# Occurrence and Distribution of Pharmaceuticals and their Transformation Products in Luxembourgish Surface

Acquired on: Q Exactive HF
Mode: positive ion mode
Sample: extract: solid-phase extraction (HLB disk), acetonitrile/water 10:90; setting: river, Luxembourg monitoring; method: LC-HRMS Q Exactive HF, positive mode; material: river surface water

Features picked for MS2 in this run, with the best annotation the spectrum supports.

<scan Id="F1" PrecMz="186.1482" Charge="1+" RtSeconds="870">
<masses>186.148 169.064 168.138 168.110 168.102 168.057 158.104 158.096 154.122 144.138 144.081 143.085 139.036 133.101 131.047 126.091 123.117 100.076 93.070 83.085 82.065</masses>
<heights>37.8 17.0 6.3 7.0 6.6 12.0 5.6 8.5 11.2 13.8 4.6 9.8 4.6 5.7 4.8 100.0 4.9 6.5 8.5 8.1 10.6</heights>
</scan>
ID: Ion C10H20NO2+, likely [M+H]+ of C10H19NO2; structure open.

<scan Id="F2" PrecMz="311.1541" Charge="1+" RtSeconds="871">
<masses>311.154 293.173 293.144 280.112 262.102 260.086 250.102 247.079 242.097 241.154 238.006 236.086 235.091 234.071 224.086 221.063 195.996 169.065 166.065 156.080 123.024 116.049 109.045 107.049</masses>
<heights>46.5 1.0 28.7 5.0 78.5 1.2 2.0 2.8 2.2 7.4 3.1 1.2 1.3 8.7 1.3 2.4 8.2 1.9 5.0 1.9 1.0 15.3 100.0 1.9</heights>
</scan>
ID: C19H19FN2O, [M+H]+: N-desmethyl-citalopram or an isomer (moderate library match). CNCCCC1(c2ccc(F)cc2)OCc2cc(C#N)ccc21

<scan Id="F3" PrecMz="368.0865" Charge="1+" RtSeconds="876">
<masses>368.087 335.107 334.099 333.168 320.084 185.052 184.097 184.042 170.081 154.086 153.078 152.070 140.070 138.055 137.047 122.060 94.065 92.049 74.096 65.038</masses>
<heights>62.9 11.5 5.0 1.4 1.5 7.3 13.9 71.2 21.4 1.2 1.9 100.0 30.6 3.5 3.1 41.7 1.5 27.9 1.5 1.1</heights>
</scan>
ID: [M+H]+ of Pantoprazole sulfide (C16H15F2N3O3S); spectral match. COc1ccnc(CSc2nc3cc(OC(F)F)ccc3[nH]2)c1OC

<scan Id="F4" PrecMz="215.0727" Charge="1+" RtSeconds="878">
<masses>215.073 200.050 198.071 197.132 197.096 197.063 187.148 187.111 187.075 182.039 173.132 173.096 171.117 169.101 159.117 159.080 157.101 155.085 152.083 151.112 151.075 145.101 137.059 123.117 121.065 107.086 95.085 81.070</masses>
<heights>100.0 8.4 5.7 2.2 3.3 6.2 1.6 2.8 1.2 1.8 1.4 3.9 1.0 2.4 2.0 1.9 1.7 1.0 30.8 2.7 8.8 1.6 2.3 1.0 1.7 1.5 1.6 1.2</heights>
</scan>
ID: Ion C10H15O3S+, likely [M+H]+ of C10H14O3S; structure open.
Structure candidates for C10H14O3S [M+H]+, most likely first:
  Tolmesoxide, COc1cc(C)c([S+](C)[O-])cc1OC 17%
  not listed 83%

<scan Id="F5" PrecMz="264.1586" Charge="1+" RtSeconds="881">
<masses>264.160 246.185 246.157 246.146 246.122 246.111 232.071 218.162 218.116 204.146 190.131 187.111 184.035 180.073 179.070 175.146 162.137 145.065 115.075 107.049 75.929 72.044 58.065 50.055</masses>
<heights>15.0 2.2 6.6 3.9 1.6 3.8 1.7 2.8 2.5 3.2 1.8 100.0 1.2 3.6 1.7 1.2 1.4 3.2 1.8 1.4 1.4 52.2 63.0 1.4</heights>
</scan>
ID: Ion formula C15H22NO3+; adduct and structure open.

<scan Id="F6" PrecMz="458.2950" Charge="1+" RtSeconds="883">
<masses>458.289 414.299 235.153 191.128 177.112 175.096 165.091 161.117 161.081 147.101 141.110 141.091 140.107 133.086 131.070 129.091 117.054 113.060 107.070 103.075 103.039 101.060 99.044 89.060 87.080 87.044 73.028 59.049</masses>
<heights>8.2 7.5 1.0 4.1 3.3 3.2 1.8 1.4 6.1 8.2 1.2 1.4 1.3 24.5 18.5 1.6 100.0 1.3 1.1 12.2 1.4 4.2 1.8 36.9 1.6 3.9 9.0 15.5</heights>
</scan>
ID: Ion C20H44NO10+, likely [M+NH4]+ of C20H40O10; structure open. Likely class: Carboxylic acids and derivatives.
Structure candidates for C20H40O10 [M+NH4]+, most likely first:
  CCOC(=O)CCOCCOCCOCCOCCOCCOCCOCCOC 24%
  COC(=O)COCCOCCOCCOCCOCCOCCOCCOC(C)C 14%
  not listed 62%

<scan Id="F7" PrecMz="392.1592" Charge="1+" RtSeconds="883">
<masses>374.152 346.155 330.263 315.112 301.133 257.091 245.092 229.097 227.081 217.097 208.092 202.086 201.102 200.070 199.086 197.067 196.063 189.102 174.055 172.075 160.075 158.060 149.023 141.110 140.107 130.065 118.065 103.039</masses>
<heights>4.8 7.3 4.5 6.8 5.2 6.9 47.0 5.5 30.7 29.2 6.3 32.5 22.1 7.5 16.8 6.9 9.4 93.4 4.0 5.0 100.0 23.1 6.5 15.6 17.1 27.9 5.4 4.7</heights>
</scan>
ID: Ion C22H22N3O4+, likely [M+H]+ of C22H21N3O4; structure open.
Structure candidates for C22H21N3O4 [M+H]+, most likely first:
  N#CCCOc1ccc(C2OC(c3c[nH]c4ccccc34)C(=O)NC2CO)cc1 23%
  N#CCCOc1ccc(C(O)C2COC(c3c[nH]c4ccccc34)C(=O)N2)cc1 13%
  not listed 64%

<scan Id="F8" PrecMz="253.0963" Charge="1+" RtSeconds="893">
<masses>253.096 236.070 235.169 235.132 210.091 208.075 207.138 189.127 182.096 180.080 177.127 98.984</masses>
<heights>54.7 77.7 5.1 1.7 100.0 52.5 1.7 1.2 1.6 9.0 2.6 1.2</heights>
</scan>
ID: Ion C15H13N2O2+, likely [M+H]+ of C15H12N2O2; structure open. Likely class: Benzazepines.
